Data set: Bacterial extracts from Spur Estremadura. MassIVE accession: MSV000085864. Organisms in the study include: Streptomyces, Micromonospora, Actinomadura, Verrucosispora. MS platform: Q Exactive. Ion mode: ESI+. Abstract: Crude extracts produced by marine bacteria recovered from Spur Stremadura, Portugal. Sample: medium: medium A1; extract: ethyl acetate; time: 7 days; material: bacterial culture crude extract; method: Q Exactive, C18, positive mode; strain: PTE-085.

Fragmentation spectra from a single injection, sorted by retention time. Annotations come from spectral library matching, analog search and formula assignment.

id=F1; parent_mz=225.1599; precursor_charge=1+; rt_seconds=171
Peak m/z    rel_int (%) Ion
197.1283    4           C10H17N2O2+ (loss of C2H4)
180.1018    71          C10H14NO2+ (loss of C2H7N)
151.1230    4
138.0913    26          C8H12NO+ (loss of C4H9NO)
121.0649    100         C8H9O+
Interpretation: Ion formula C12H21N2O2+; adduct and structure open. Class: Phenols. (p = 1.00).
Ranked candidates for C12H17NO2 [M+NH4]+: C4 0 N-Acyl Tyramine, CCCC(=O)NCCc1ccc(O)cc1 (20%); other (80%)

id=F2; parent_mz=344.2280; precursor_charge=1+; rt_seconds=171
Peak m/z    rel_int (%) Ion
327.2012    44          C14H31O8+ (loss of NH3)
306.8203    4
280.8661    7
239.1483    3
226.8941    6
221.1381    3
208.8822    6
177.1120    17          C8H17O4+
133.0859    70          C6H13O3+
98.9847     8
89.0602     100         C4H9O2+
Interpretation: C14H30O8, seen as [M+NH4]+; assigned to heptaethylene glycol, OCCOCCOCCOCCOCCOCCOCCO. Class: Organooxygen compounds. (p = 0.95).
Ranked candidates for C14H30O8 [M+NH4]+: heptaethylene glycol, OCCOCCOCCOCCOCCOCCOCCO (95%); other (5%)

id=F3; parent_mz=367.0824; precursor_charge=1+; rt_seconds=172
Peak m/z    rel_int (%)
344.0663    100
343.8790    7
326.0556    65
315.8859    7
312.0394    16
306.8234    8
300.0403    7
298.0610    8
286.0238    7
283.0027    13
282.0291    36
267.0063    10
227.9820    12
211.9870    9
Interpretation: No annotation.

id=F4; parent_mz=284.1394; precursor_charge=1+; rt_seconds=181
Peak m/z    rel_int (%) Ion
284.1394    83          C16H18N3O2+ (precursor)
267.1124    100         C16H15N2O2+ (loss of NH3)
266.1282    8           C16H16N3O+ (loss of H2O)
249.1020    88          C16H13N2O+ (loss of H2O + NH3)
249.0764    5
237.1022    25          C15H13N2O+ (loss of CH5NO)
223.1235    7           C15H15N2+ (loss of CH3NO2)
223.0864    7           C14H11N2O+ (loss of C2H7NO)
221.1071    7           C15H13N2+ (loss of CH5NO2)
Interpretation: C16H18N3O2+; most likely C16H17N3O2 as [M+H]+. No structure assigned. (p = 0.94)

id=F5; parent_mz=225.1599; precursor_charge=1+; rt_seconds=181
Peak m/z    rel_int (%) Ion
180.1018    77          C10H14NO2+ (loss of C2H7N)
138.0913    28          C8H12NO+ (loss of C4H9NO)
121.0649    100         C8H9O+
Interpretation: Ion formula C12H21N2O2+; adduct and structure open. Class: Phenols. (p = 1.00).
Ranked candidates for C12H17NO2 [M+NH4]+: C4 0 N-Acyl Tyramine, CCCC(=O)NCCc1ccc(O)cc1 (20%); other (80%)

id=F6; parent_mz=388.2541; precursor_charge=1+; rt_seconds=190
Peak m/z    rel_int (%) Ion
371.2276    35          C16H35O9+ (loss of NH3)
327.2010    4
223.1417    4
221.1378    3
177.1121    25          C8H17O4+
133.0859    69          C6H13O3+
89.0602     100         C4H9O2+
87.0444     3
Interpretation: C16H34O9, seen as [M+NH4]+; assigned to Octaethylene glycol, OCCOCCOCCOCCOCCOCCOCCOCCO. Class: Organooxygen compounds. (p = 0.91).
Ranked candidates for C16H34O9 [M+NH4]+: Octaethylene glycol, OCCOCCOCCOCCOCCOCCOCCOCCO (91%); other (9%)

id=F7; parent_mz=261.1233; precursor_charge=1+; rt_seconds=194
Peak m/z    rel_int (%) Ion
261.1233    80          C14H17N2O3+ (precursor)
237.9086    10
233.1282    7           C13H17N2O2+ (loss of CO)
217.9566    4
212.9509    8
194.9404    14
170.0685    8
166.9458    5
120.0810    100         C8H10N+
114.0553    14          C5H8NO2+
86.0606     33
Interpretation: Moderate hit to cyclo(Phe-4-Hyp), O=C1NC(Cc2ccccc2)C(=O)N2CC(O)CC12; C14H16N2O3 as [M+H]+. The formula is firmer than the structure. Could also be cyclo(-L-Phe-D-6-Hyp) (O=C1C(Cc2ccccc2)NC(=O)C2(O)CCCN12). Belongs to Carboxylic acids and derivatives.

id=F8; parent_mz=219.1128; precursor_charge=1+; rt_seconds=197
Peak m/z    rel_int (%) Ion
219.1125    17          C12H15N2O2+ (precursor)
201.1022    22          C12H13N2O+ (loss of H2O)
177.1022    39          C10H13N2O+ (loss of C2H2O)
160.0756    100         C10H10NO+ (loss of C2H5NO)
159.0916    71          C10H11N2+ (loss of C2H4O2)
132.0808    8           C9H10N+ (loss of C3H5NO2)
84.0449     4
82.9453     4
Interpretation: C12H15N2O2+; most likely C12H14N2O2 as [M+H]+. No structure assigned. Class: Indoles and derivatives. (p = 1.00).
Ranked candidates for C12H14N2O2 [M+H]+: N-Acetylserotonin, CC(=O)NCCc1c[nH]c2ccc(O)cc12 (11%); 3a-acetoxyl-1,2,3,3a,8,8a-hexahydropyrrolo-[2,3-b]indol, CC(=O)OC12CCNC1Nc1ccccc12 (3%); other (86%)

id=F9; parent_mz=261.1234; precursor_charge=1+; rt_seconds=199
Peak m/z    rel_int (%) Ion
261.1233    82          C14H17N2O3+ (precursor)
237.9085    10
233.1279    6           C13H17N2O2+ (loss of CO)
219.0585    5
212.9514    5
194.9404    10
170.0688    7
120.0810    100         C8H10N+
114.0551    16          C5H8NO2+
86.0606     31
Interpretation: [M+H]+ of C14H16N2O3. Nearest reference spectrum cyclo(Phe-4-Hyp), O=C1NC(Cc2ccccc2)C(=O)N2CC(O)CC12; the fit is partial, so an isomer is as likely. Alternative with the same formula: cyclo(-L-Phe-D-6-Hyp) (O=C1C(Cc2ccccc2)NC(=O)C2(O)CCCN12). Belongs to Organic acids and derivatives > Carboxylic acids and derivatives.

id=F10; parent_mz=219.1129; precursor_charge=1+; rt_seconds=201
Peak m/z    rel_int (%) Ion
219.1128    17          C12H15N2O2+ (precursor)
201.1020    21          C12H13N2O+ (loss of H2O)
177.1022    40          C10H13N2O+ (loss of C2H2O)
160.0756    100         C10H10NO+ (loss of C2H5NO)
159.0916    77          C10H11N2+ (loss of C2H4O2)
132.0807    5           C9H10N+ (loss of C3H5NO2)
82.9455     4
Interpretation: C12H15N2O2+; most likely C12H14N2O2 as [M+H]+. No structure assigned. Class: Indoles and derivatives. (p = 1.00).
Ranked candidates for C12H14N2O2 [M+H]+: N-Acetylserotonin, CC(=O)NCCc1c[nH]c2ccc(O)cc12 (11%); 3a-acetoxyl-1,2,3,3a,8,8a-hexahydropyrrolo-[2,3-b]indol, CC(=O)OC12CCNC1Nc1ccccc12 (3%); other (86%)

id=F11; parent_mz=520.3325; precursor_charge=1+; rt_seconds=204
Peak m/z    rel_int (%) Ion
520.3303    4           C22H50NO12+ (precursor)
503.3030    13          C22H47O12+ (loss of NH3)
306.8066    7
306.7735    8
177.1122    18          C8H17O4+
133.0860    71          C6H13O3+
89.0602     100         C4H9O2+
87.0447     10          C4H7O2+
Interpretation: undecaethylene glycol, C22H46O12, [M+NH4]+, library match (level 2). SMILES OCCOCCOCCOCCOCCOCCOCCOCCOCCOCCOCCO. Compound class: Organic oxygen compounds / Organooxygen compounds.

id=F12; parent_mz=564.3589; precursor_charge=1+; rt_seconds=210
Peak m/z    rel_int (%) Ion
547.3329    13          C24H51O13+ (loss of NH3)
306.8315    3
306.8024    7
306.7688    4
221.1389    4           C10H21O5+
177.1121    17          C8H17O4+
133.0860    59          C6H13O3+
131.0705    4           C6H11O3+
90.9768     3
89.0602     100         C4H9O2+
87.0446     9           C4H7O2+
Interpretation: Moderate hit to dodecaethylene glycol, OCCOCCOCCOCCOCCOCCOCCOCCOCCOCCOCCOCCO; C24H50O13 as [M+NH4]+. The formula is firmer than the structure. Compound class: Organic oxygen compounds > Organooxygen compounds.

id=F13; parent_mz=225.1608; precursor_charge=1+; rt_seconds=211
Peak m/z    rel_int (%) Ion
180.1017    100         C10H14NO2+ (loss of C2H7N)
138.0912    50          C8H12NO+ (loss of C4H9NO)
121.0649    78          C8H9O+
Interpretation: Ion formula C12H21N2O2+; adduct and structure open. Class: Phenols. (p = 1.00)

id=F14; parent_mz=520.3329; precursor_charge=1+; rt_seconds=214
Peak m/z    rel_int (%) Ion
503.3064    16          C22H47O12+ (loss of NH3)
221.1387    3           C10H21O5+
177.1121    21          C8H17O4+
133.0859    65          C6H13O3+
131.0701    4           C6H11O3+
89.0602     100         C4H9O2+
87.0445     10          C4H7O2+
Interpretation: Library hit: undecaethylene glycol; C22H46O12; [M+NH4]+; OCCOCCOCCOCCOCCOCCOCCOCCOCCOCCOCCO. Belongs to Organic oxygen compounds > Organooxygen compounds.

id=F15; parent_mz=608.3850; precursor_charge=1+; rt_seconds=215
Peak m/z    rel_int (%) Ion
591.3580    7
306.8074    3
306.7763    5
221.1391    4           C10H21O5+
177.1120    20          C8H17O4+
133.0860    59          C6H13O3+
131.0699    5
89.0602     100         C4H9O2+
87.0445     14          C4H7O2+
Interpretation: Level 3: C26H54O14 | [M+NH4]+ | HO-PEG13-OH or isomer | OCCOCCOCCOCCOCCOCCOCCOCCOCCOCCOCCOCCOCCO

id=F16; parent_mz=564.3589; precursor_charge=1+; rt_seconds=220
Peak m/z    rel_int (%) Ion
547.3313    11          C24H51O13+ (loss of NH3)
306.8202    3
306.7911    6
306.7564    4
221.1386    4           C10H21O5+
177.1121    18          C8H17O4+
133.0860    64          C6H13O3+
90.9769     3
89.0602     100         C4H9O2+
87.0446     11          C4H7O2+
Interpretation: Level 3: C24H50O13 | [M+NH4]+ | dodecaethylene glycol or isomer | OCCOCCOCCOCCOCCOCCOCCOCCOCCOCCOCCOCCO. (Organic oxygen compounds / Organooxygen compounds)

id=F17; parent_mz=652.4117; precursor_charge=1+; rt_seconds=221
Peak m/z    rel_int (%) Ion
635.3801    5
221.1387    4           C10H21O5+
177.1121    17          C8H17O4+
175.0966    3           C8H15O4+
133.0860    68          C6H13O3+
89.0602     100         C4H9O2+
87.0445     16          C4H7O2+
Interpretation: Level 3: C28H58O15 | [M+NH4]+ | HO-PEG14-OH or isomer | OCCOCCOCCOCCOCCOCCOCCOCCOCCOCCOCCOCCOCCOCCO

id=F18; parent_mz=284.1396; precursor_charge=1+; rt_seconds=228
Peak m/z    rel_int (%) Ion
284.1393    20          C16H18N3O2+ (precursor)
239.1641    49
153.0661    7           C7H9N2O2+
132.0810    9           C9H10N+
130.0652    100         C9H8N+
Interpretation: [M+H]+ of C16H17N3O2: cyclo(L-Trp-L-Pro), O=C1NC(Cc2c[nH]c3ccccc23)C(=O)N2CCCC12, or an isomer much like it. Class: Carboxylic acids and derivatives. (p = 0.93).
Ranked candidates for C16H17N3O2 [M+H]+: cyclo(L-Trp-L-Pro), O=C1NC(Cc2c[nH]c3ccccc23)C(=O)N2CCCC12 (93%); other (7%)

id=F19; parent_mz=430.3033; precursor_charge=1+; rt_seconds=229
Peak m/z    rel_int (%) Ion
413.2757    13          C19H41O9+ (loss of NH3)
306.8146    6
306.7857    7
191.1274    11          C9H19O4+
177.1122    11          C8H17O4+
175.0966    6           C8H15O4+
147.1014    25          C7H15O3+
133.0860    64          C6H13O3+
131.0701    7           C6H11O3+
103.0758    21          C5H11O2+
101.0603    6           C5H9O2+
90.9772     5
89.0602     100         C4H9O2+
87.0446     22          C4H7O2+
Interpretation: C19H44NO9+; most likely C19H40O9 as [M+NH4]+. No structure assigned. Class: Organooxygen compounds. (p = 0.96)

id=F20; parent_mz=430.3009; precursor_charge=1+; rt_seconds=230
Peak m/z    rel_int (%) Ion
413.2742    13          C19H41O9+ (loss of NH3)
412.3188    5
306.8086    6
306.7785    8
205.1435    6           C10H21O4+
191.1277    10          C9H19O4+
177.1118    12          C8H17O4+
147.1015    24          C7H15O3+
133.0860    61          C6H13O3+
131.0702    5           C6H11O3+
103.0758    24          C5H11O2+
101.0600    6           C5H9O2+
89.0602     100         C4H9O2+
87.0446     18          C4H7O2+
Interpretation: C19H44NO9+; most likely C19H40O9 as [M+NH4]+. No structure assigned. Class: Organooxygen compounds. (p = 0.96)

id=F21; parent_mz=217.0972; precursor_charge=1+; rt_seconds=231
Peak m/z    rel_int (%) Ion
217.0969    8           C12H13N2O2+ (precursor)
199.0866    6           C12H11N2O+ (loss of H2O)
175.0865    69          C10H11N2O+ (loss of C2H2O)
171.0914    7           C11H11N2+ (loss of CH2O2)
158.0599    28          C10H8NO+ (loss of C2H5NO)
157.0760    34          C10H9N2+ (loss of C2H4O2)
130.0652    21          C9H8N+ (loss of C3H5NO2)
118.0653    39          C8H8N+ (loss of C4H5NO2)
100.0397    100         C4H6NO2+
80.9484     3
Interpretation: Ion formula C12H13N2O2+; adduct and structure open. Class: Indoles and derivatives. (p = 1.00)

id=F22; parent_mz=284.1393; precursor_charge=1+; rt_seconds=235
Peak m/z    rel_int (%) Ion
284.1393    23          C16H18N3O2+ (precursor)
239.1641    60
170.0601    12          C11H8NO+
132.0808    5           C9H10N+
130.0653    100         C9H8N+
Interpretation: [M+H]+ of C16H17N3O2: cyclo(L-Trp-L-Pro), O=C1NC(Cc2c[nH]c3ccccc23)C(=O)N2CCCC12, or an isomer much like it. Class: Carboxylic acids and derivatives. (p = 0.92).
Ranked candidates for C16H17N3O2 [M+H]+: cyclo(L-Trp-L-Pro), O=C1NC(Cc2c[nH]c3ccccc23)C(=O)N2CCCC12 (92%); other (8%)

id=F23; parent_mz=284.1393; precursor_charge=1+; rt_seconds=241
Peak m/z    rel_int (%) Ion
284.1391    24          C16H18N3O2+ (precursor)
239.1640    22
170.0600    11          C11H8NO+
132.0809    7           C9H10N+
130.0652    100         C9H8N+ indolylmethyl (quinolinium)
Interpretation: Neutral formula C16H17N3O2 ([M+H]+); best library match cyclo(L-Trp-L-Pro), SMILES O=C1NC(Cc2c[nH]c3ccccc23)C(=O)N2CCCC12. Belongs to Organic acids and derivatives > Carboxylic acids and derivatives.

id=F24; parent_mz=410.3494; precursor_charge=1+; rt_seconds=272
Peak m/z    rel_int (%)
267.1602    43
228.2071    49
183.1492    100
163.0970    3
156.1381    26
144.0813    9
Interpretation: No annotation.

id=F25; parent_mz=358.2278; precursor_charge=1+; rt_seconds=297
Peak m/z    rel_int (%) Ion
358.2276    100         C24H28N3+ (precursor)
248.9008    2
215.1542    70          C14H19N2+
144.0807    41          C10H10N+
105.0701    3           C8H9+
Interpretation: C24H28N3+; most likely C24H27N3 as [M+H]+. No structure assigned. (p = 0.90).
Ranked candidates: Nc1cccc(C23CCCC(C2)N(Cc2ccnc4ccccc24)CC3)c1 as [M+H]+ (8%); Cc1c(C)[n+](CCc2c[nH]c3ccccc23)c(C)n1CCc1ccccc1 as [M]+ (7%); other (85%)

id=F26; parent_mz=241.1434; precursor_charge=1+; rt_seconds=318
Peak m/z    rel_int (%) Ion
241.1432    43          C13H21O4+ (precursor)
185.0807    100         C9H13O4+ (loss of C4H8)
167.0702    34          C9H11O3+ (loss of C4H10O)
155.0701    4           C8H11O3+ (loss of C5H10O)
139.0753    28          C8H11O2+
129.0547    10          C6H9O3+
125.0599    3
121.0650    4           C8H9O+
111.0807    22          C7H11O+
97.0651     4           C6H9O+
95.0859     3
93.0703     13          C7H9+
83.0497     10          C5H7O+
83.0133     9           C4H3O2+
Interpretation: C13H21O4+; most likely C13H20O4 as [M+H]+. No structure assigned. (p = 0.96)

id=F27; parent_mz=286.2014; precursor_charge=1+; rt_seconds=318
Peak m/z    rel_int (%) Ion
241.1432    100         C13H21O4+ (loss of C2H7N)
185.0807    62          C9H13O4+
167.0702    18
139.0753    13          C8H11O2+
129.0547    4
111.0807    6           C7H11O+
93.0703     4
83.0497     3
Interpretation: Ion formula C15H28NO4+; adduct and structure open. (p = 1.00)

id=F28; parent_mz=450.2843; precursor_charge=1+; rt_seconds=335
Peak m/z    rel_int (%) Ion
450.2848    100         C25H40NO6+ (precursor)
432.2739    46          C25H38NO5+ (loss of H2O)
414.2643    20          C25H36NO4+ (loss of 2 H2O)
330.2078    5           C20H28NO3+
320.2224    6           C19H30NO3+
318.2068    9           C19H28NO3+
318.1694    7           C18H24NO4+
306.7679    7
290.1739    13          C17H24NO3+
280.1542    4           C15H22NO4+
208.0976    5           C11H14NO3+
196.0967    4           C10H14NO3+
183.0895    5
182.0811    51          C9H12NO3+
Interpretation: Ion formula C25H40NO6+; adduct and structure open. Class: Prenol lipids. (p = 1.00)

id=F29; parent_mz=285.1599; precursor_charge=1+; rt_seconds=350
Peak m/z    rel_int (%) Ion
285.1593    7           C17H21N2O2+ (precursor)
243.1491    23          C15H19N2O+ (loss of C2H2O)
226.1225    15          C15H16NO+ (loss of C2H5NO)
225.1385    10          C15H17N2+ (loss of C2H4O2)
198.1275    13          C14H16N+ (loss of C3H5NO2)
186.1277    34          C13H16N+ (loss of C4H5NO2)
130.0653    4
118.0652    4
100.0397    100         C4H6NO2+
80.9483     4
Interpretation: C17H21N2O2+; most likely C17H20N2O2 as [M+H]+. No structure assigned. (p = 0.89)

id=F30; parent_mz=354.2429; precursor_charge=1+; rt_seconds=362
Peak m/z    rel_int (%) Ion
277.1948    100         C21H25+ (loss of C2H7NO2)
235.1481    33          C18H19+
223.1479    31          C17H19+
221.1323    56          C17H17+
209.1324    53          C16H17+
207.1168    27          C16H15+
197.1325    34          C15H17+
195.1168    31          C15H15+
183.1169    31          C14H15+
171.1166    33          C13H15+
169.1011    27          C13H13+
157.1011    31          C12H13+
119.0857    23          C9H11+
107.0858    47          C8H11+
Interpretation: Ion formula C23H32NO2+; adduct and structure open. (p = 1.00)

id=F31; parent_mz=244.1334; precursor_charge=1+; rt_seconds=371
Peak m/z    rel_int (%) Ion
244.1335    8           C15H18NO2+ (precursor)
198.1269    7           C14H16N+ (loss of CH2O2)
188.0705    100         C11H10NO2+ (loss of C4H8)
176.0706    23          C10H10NO2+ (loss of C5H8)
160.0756    34          C10H10NO+ (loss of C5H8O)
144.0808    5           C10H10N+
142.0652    8           C10H8N+
132.0655    10
130.0652    43          C9H8N+
114.0552    36          C5H8NO2+
Interpretation: C15H18NO2+; most likely C15H17NO2 as [M+H]+. No structure assigned. Class: Indoles and derivatives. (p = 0.94)

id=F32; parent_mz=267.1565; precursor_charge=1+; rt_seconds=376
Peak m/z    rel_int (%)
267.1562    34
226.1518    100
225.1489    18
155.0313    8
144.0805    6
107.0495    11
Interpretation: Unknown.

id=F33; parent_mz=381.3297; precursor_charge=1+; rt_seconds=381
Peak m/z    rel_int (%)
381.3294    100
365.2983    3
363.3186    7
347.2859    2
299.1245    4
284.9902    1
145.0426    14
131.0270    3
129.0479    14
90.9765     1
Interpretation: Unknown.
